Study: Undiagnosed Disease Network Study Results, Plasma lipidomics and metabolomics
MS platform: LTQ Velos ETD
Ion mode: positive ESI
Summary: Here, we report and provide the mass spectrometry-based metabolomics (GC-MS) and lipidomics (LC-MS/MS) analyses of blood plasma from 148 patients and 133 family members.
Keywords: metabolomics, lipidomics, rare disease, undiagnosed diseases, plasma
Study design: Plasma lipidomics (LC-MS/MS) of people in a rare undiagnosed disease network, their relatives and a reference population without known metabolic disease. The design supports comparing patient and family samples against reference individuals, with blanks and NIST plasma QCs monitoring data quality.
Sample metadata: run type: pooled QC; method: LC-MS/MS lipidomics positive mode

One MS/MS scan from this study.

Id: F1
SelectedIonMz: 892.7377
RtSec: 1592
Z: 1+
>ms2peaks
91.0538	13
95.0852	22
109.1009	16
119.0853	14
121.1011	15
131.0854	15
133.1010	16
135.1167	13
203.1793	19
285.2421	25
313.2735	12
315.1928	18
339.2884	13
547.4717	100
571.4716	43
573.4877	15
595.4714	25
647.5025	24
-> Level 3: TG 54:8 | C57H94O6 | [M+NH4]+.
Annotated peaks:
91.0538: C7H7+
95.0852: C7H11+
109.1009: C8H13+
119.0853: C9H11+
121.1011: C9H13+
131.0854: C10H11+
133.1010: C10H13+
135.1167: C10H15+
203.1793: C15H23+
285.2421: C17H33O3+
313.2735: C19H37O3+
339.2884: C21H39O3+
547.4717: C35H63O4+
571.4716: C37H63O4+
573.4877: C37H65O4+
595.4714: C39H63O4+
647.5025: C43H67O4+
